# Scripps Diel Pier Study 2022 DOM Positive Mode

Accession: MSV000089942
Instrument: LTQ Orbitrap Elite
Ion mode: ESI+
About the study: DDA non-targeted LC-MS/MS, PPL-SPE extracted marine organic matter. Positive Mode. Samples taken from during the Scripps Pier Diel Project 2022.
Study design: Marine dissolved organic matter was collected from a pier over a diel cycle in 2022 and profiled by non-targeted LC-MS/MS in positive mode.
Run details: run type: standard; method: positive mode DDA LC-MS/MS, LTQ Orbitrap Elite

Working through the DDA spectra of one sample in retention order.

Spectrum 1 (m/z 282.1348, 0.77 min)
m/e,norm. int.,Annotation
149.0953,28,C10H13O+
151.0750,40,C9H11O2+
178.0856,33,C10H12NO2+
191.1061,40,C12H15O2+
194.1172,29,C11H16NO2+
222.1113,20,C12H16NO3+
224.0909,99,C11H14NO4+
236.1273,211,C13H18NO3+
240.1221,42,C12H18NO4+
282.1319,999,C14H20NO5+ precursor
Result: C14H20NO5+; most likely C14H19NO5 as [M+H]+. No structure assigned. (p = 0.95)

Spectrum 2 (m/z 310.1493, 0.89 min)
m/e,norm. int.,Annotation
74.0595,123,C3H8NO+
103.0382,226,C4H7O3+
116.0699,69,C5H10NO2+
130.0855,207,C6H12NO2+
144.0648,195,C6H10NO3+
148.0961,665,C6H14NO3+
158.0804,952,C7H12NO3+
218.1013,999,C9H16NO5+
292.1372,89,C12H22NO7+
Result: Composition C12H24NO8+; not identified further. (p = 0.97)

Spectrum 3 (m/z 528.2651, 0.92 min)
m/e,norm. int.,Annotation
85.0279,89,C4H5O2+
99.0434,434,C5H7O2+
111.0434,87,C6H7O2+
142.0856,78,C7H12NO2+
159.0645,191,C7H11O4+
173.0804,111,C8H13O4+
174.1119,128,C8H16NO3+
192.1224,999,C8H18NO4+
338.1796,189,C14H28NO8+
528.2708,100,
Result: C22H42NO13+; most likely C22H41NO13 as [M+H]+. No structure assigned. Class: Organooxygen compounds. (p = 0.94)

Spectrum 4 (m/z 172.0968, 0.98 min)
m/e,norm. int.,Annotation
83.0487,277,C5H7O+
100.0750,22,C5H10NO+
113.0591,19,C6H9O2+
127.0748,163,C7H11O2+
128.0701,65,C6H10NO2+
144.1014,116,C7H14NO2+
148.9765,19,
154.0853,17,C8H12NO2+
166.9875,15,
172.0963,999,C8H14NO3+ precursor
Result: Best ion formula, uncertain: C8H14NO3+. (p = 0.85)

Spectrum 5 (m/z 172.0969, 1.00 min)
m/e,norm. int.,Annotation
83.0487,270,C5H7O+
100.0752,19,C5H10NO+
113.0591,25,C6H9O2+
127.0749,158,C7H11O2+
128.0702,55,C6H10NO2+
144.1014,102,C7H14NO2+
148.9762,18,
154.0855,19,C8H12NO2+
166.9872,19,
172.0965,999,C8H14NO3+ precursor
Result: Best ion formula, uncertain: C8H14NO3+. (p = 0.85)

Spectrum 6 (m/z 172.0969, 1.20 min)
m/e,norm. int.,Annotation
83.0487,247,C5H7O+
96.0439,28,C5H6NO+
100.0753,21,C5H10NO+
113.0592,38,C6H9O2+
127.0749,137,C7H11O2+
128.0701,51,C6H10NO2+
144.1015,92,C7H14NO2+
154.0855,29,C8H12NO2+
166.9877,19,
172.0965,999,C8H14NO3+ precursor
Result: Best ion formula, uncertain: C8H14NO3+. (p = 0.85)

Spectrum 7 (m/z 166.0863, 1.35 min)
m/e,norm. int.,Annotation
120.0802,999,C8H10N+ phenylalanine immonium
131.0484,48,C9H7O+
166.0852,343,C9H12NO2+ precursor
Result: Best structure, with high confidence: Phenylalanine, NC(Cc1ccccc1)C(=O)O (C9H11NO2, [M+H]+). Class: Carboxylic acids and derivatives. (p = 0.93).
Chance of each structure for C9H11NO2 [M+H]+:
  Phenylalanine, NC(Cc1ccccc1)C(=O)O 93%
  none of these 7%

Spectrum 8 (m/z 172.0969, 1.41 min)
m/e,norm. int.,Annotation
83.0487,259,C5H7O+
100.0750,17,C5H10NO+
113.0592,31,C6H9O2+
127.0748,152,C7H11O2+
128.0701,62,C6H10NO2+
130.0857,31,C6H12NO2+
144.1014,109,C7H14NO2+
148.9769,19,
154.0856,33,C8H12NO2+
172.0965,999,C8H14NO3+ precursor
Result: Best ion formula, uncertain: C8H14NO3+. (p = 0.85)

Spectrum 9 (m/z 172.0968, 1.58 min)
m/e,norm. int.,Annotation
83.0487,286,C5H7O+
100.0752,24,C5H10NO+
113.0593,19,C6H9O2+
127.0748,186,C7H11O2+
128.0701,57,C6H10NO2+
144.1014,116,C7H14NO2+
148.9765,20,
154.0857,22,C8H12NO2+
166.9867,17,
172.0964,999,C8H14NO3+ precursor
Result: C8H14NO3+; most likely C8H13NO3 as [M+H]+. No structure assigned. (p = 0.84).
Chance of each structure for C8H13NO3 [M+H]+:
  1,4-dioxa-8-azaspiro[4.5]decane-8-carbaldehyde, O=CN1CCC2(CC1)OCCO2 36%
  1,4-dioxa-9-azaspiro[4.5]decane-9-carbaldehyde, O=CN1CCCC2(C1)OCCO2 7%
  none of these 57%

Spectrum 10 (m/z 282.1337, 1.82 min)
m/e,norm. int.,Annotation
149.0956,30,C10H13O+
151.0750,35,C9H11O2+
178.0857,32,C10H12NO2+
191.1062,35,C12H15O2+
194.1172,25,C11H16NO2+
224.0912,84,C11H14NO4+
236.1276,208,C13H18NO3+
240.1223,35,C12H18NO4+
264.1212,27,C14H18NO4+
282.1313,999,C14H20NO5+ precursor
Result: C14H20NO5+; most likely C14H19NO5 as [M+H]+. No structure assigned. Class: Carboxylic acids and derivatives. (p = 0.93).
Chance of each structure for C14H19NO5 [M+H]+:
  CC(=O)C=CC=C(C)C1CNC(C(=O)O)C1CC(=O)O (in silico) 22%
  none of these 78%

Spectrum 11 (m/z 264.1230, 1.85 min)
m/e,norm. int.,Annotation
196.0965,9,C10H14NO3+
218.0785,7,
218.1168,21,C13H16NO2+
220.1325,7,C13H18NO2+
236.0909,7,C12H14NO4+
236.1253,10,
246.0777,11,
246.1114,147,C14H16NO3+
246.1487,11,
264.1217,999,C14H18NO4+ precursor
Result: C14H18NO4+; most likely C14H17NO4 as [M+H]+. No structure assigned. (p = 0.72)

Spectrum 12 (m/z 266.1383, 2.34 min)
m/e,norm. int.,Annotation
111.0435,37,C6H7O2+
124.0752,40,C7H10NO+
234.1119,15,C13H16NO3+
248.0908,12,
248.1270,12,C14H18NO3+
249.1237,8,
266.1380,999,C14H20NO4+ precursor
Result: Composition C14H20NO4+; not identified further. (p = 0.99)

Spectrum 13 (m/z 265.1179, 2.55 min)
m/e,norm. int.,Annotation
221.1275,16,
229.0963,65,C13H13N2O2+
247.1071,469,C13H15N2O3+
247.1398,33,
265.1180,999,C13H17N2O4+ precursor
Result: C13H17N2O4+; most likely C13H16N2O4 as [M+H]+. No structure assigned. (p = 0.74)

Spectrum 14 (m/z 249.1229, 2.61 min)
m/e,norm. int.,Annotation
231.1122,676,C13H15N2O2+
249.1229,999,C13H17N2O3+ precursor
Result: Composition C13H17N2O3+; not identified further. (p = 0.96)

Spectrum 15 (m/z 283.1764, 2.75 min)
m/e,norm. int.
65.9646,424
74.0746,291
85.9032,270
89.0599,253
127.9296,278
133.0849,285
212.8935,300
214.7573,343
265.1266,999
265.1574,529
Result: Unknown.

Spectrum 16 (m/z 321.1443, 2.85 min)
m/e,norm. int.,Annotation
259.1441,16,
277.1537,6,C15H21N2O3+
289.1172,19,C15H17N2O4+
303.1331,47,C16H19N2O4+
321.1443,999,C16H21N2O5+ precursor
Result: C16H21N2O5+; most likely C16H20N2O5 as [M+H]+. No structure assigned. (p = 0.91)

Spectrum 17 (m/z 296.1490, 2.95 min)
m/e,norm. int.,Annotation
149.0962,233,C10H13O+
160.0759,157,C10H10NO+
165.0900,400,C10H13O2+
191.1068,402,C12H15O2+
192.1023,178,
208.1336,261,
238.1059,493,C12H16NO4+
250.1434,999,C14H20NO3+
254.1380,427,C13H20NO4+
278.1774,241,
Result: C15H22NO5+; most likely C15H21NO5 as [M+H]+. No structure assigned. (p = 0.91)

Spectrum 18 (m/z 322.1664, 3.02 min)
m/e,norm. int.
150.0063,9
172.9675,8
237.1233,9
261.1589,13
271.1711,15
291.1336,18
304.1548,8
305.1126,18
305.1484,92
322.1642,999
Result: Unassigned.

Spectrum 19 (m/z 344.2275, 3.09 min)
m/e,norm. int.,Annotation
89.0592,817,C4H9O2+
133.0855,999,C6H13O3+
177.1130,159,
212.1274,343,C11H18NO3+
270.1710,159,
316.1622,105,
326.1957,207,
326.2293,756,
327.1334,82,
327.1989,342,C14H31O8+
Result: Composition C14H34NO8+; not identified further. (p = 0.95)

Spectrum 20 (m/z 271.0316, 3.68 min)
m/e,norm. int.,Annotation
108.0439,96,C6H6NO+
116.0273,37,
156.0109,999,C6H6NO2S+
Result: Best structure, with high confidence: sulfamethizole, Cc1nnc(NS(=O)(=O)c2ccc(N)cc2)s1 (C9H10N4O2S2, [M+H]+). Class: Benzene and substituted derivatives. (p = 0.92).
Chance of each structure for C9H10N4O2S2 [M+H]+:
  sulfamethizole, Cc1nnc(NS(=O)(=O)c2ccc(N)cc2)s1 92%
  none of these 8%

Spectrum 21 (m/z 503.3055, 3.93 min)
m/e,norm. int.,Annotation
55.9110,62,
64.0865,51,
87.0436,126,C4H7O2+
89.0591,999,C4H9O2+
107.0701,130,C4H11O3+
126.8752,49,
131.0700,47,C6H11O3+
133.0853,854,C6H13O3+
177.1122,117,C8H17O4+
357.0799,47,
Result: Best structure, with high confidence: undecaethylene glycol, OCCOCCOCCOCCOCCOCCOCCOCCOCCOCCOCCO (C22H46O12, [M+H]+). (p = 0.92).
Chance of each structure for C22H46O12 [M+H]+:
  undecaethylene glycol, OCCOCCOCCOCCOCCOCCOCCOCCOCCOCCOCCO 92%
  none of these 8%

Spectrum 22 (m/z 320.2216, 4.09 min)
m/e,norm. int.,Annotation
260.1638,5,C16H22NO2+
260.1998,10,C17H26NO+
278.2110,14,C17H28NO2+
288.1235,7,
302.2122,7,
320.2220,999,C19H30NO3+ precursor
Result: Composition C19H30NO3+; not identified further. (p = 1.00)

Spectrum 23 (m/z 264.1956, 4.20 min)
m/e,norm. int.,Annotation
91.0537,95,C7H7+
129.0903,9,C7H13O2+
172.1326,155,C9H18NO2+
264.1950,999,C16H26NO2+ precursor
Result: C16H26NO2+; most likely C16H26NO2 as [M]+. No structure assigned. (p = 0.93).
Chance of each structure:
  COC(=O)CCCCC[N+](C)(C)Cc1ccccc1 as [M]+ (in silico) 21%
  methyl 6-[benzyl(ethyl)amino]hexanoate, CCN(CCCCCC(=O)OC)Cc1ccccc1 as [M+H]+ 9%
  none of these 70%

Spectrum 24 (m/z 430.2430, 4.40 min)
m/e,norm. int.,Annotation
115.0384,44,C5H7O3+
123.1163,251,C9H15+
159.0645,66,C7H11O4+
176.0912,79,C7H14NO4+
216.1224,999,C10H18NO4+
242.1381,47,C12H20NO4+
Result: Composition C21H36NO8+; not identified further. Class: Carboxylic acids and derivatives. (p = 0.99)

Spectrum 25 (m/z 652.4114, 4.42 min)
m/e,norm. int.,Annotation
87.0436,152,C4H7O2+
89.0592,999,C4H9O2+
107.0698,104,
131.0698,56,C6H11O3+
133.0854,958,C6H13O3+
177.1116,193,C8H17O4+
Result: Formula C28H58O15, ion [M+NH4]+. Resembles HO-PEG14-OH (OCCOCCOCCOCCOCCOCCOCCOCCOCCOCCOCCOCCOCCOCCO) but not peak for peak; possibly an isomer.

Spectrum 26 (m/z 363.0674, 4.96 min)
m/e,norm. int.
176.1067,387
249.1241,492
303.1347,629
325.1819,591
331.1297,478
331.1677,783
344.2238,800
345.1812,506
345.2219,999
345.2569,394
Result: No annotation.

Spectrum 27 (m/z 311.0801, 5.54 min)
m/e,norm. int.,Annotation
108.0439,75,C6H6NO+
155.0686,33,
156.0110,567,C6H6NO2S+
156.0762,500,C6H10N3O2+
157.0144,30,
157.0802,25,
218.0224,94,C6H8N3O4S+
245.1027,165,C12H13N4O2+
246.1058,22,
311.0800,999,C12H15N4O4S+ precursor
Result: [M+H]+, C12H14N4O4S, COc1nc(NS(=O)(=O)c2ccc(N)cc2)cc(OC)n1, Sulfadimethoxine [level 2] Regioisomers cannot be ruled out by MS2.

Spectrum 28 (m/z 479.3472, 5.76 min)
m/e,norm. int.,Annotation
170.1170,54,C9H16NO2+
184.1327,61,C10H18NO2+
210.1485,49,C12H20NO2+
429.3100,353,C26H41N2O3+
447.3205,999,C26H43N2O4+
448.3239,32,
479.3467,730,C27H47N2O5+ precursor
Result: C27H47N2O5+; most likely C27H46N2O5 as [M+H]+. No structure assigned. (p = 0.94)

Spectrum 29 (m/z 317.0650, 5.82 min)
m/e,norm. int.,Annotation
230.1844,5,
302.0410,156,C15H10O7+•
317.0641,999,C16H13O7+ precursor
Result: Composition C16H13O7+; not identified further. Class: Flavonoids. (p = 1.00)

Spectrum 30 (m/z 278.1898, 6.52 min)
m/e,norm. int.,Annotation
84.0804,17,C5H10N+
91.0537,61,C7H7+ benzyl/tropylium
105.0694,64,C8H9+
117.0694,71,C9H9+
155.0851,22,C12H11+
191.0850,36,C15H11+
205.1008,10,C16H13+
233.1319,312,C18H17+
234.1352,27,
278.1895,999,C20H24N+ precursor
Result: Amitriptyline, C20H23N, [M+H]+, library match (level 2). SMILES CN(C)CCC=C1c2ccccc2CCc2ccccc21 Regioisomers cannot be ruled out by MS2.

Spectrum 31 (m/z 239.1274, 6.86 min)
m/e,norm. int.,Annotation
153.0905,175,C9H13O2+
179.0701,227,C10H11O3+
179.1060,491,C11H15O2+
181.0855,275,C10H13O3+
193.1217,157,C12H17O2+
197.1166,818,C11H17O3+
207.1009,210,C12H15O3+
211.1113,285,
221.1172,207,C13H17O3+
239.1268,999,C13H19O4+ precursor
Result: C13H19O4+; most likely C13H18O4 as [M+H]+. No structure assigned. (p = 0.90)

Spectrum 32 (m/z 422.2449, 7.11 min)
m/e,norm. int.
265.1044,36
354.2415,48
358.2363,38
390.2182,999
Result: No confident match or formula.

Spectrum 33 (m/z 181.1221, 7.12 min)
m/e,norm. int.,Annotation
95.0850,9,C7H11+
107.0850,16,C8H11+
121.0642,18,C8H9O+
121.1006,23,C9H13+
135.1163,47,C10H15+
139.0748,16,C8H11O2+
163.0753,10,
163.1112,60,C11H15O+
166.0772,12,
181.1214,999,C11H17O2+ precursor
Result: Composition C11H17O2+; not identified further. (p = 1.00).
Chance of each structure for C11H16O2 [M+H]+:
  Dihydroactinidiolide, CC1(C)CCCC2(C)OC(=O)C=C12 44%
  4,4-dimethyl-2-(2-oxopropyl)cyclohex-2-en-1-one, CC(=O)CC1=CC(C)(C)CCC1=O 3%
  none of these 53%

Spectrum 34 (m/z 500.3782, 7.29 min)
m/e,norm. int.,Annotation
59.0487,656,C3H7O+
115.0745,72,C6H11O2+
117.0902,999,C6H13O2+
131.0699,52,C6H11O3+
158.0804,211,C7H12NO3+
162.1271,54,C11H16N+
175.1320,287,C9H19O3+
233.1740,90,C12H25O4+
251.1845,52,C12H27O5+
482.3000,208,
Result: Composition C24H54NO9+; not identified further. Class: Organooxygen compounds. (p = 0.99)

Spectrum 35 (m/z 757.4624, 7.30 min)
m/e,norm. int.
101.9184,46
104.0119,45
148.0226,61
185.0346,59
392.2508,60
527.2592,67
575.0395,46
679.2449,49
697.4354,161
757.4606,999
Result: Unknown.

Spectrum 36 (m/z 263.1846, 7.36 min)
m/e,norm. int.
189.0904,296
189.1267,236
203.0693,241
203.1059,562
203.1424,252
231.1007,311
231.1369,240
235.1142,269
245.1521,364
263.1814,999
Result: Not annotated.

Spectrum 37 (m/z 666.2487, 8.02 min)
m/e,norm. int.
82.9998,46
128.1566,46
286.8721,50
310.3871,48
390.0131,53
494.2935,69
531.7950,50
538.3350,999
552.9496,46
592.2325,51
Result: Unknown.

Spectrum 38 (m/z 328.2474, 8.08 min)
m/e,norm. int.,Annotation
135.1164,44,C10H15+
140.1064,267,C8H14NO+
141.0906,61,
158.1170,999,C8H16NO2+
176.1276,747,C8H18NO3+
310.2365,150,C18H32NO3+
328.2493,193,C18H34NO4+ precursor
Result: Level 3: C18H33NO4 | [M+H]+ | C1CCCCC(C)OC(=O)CC(O)C(CC(C)C)NC(=O)CC1 or isomer
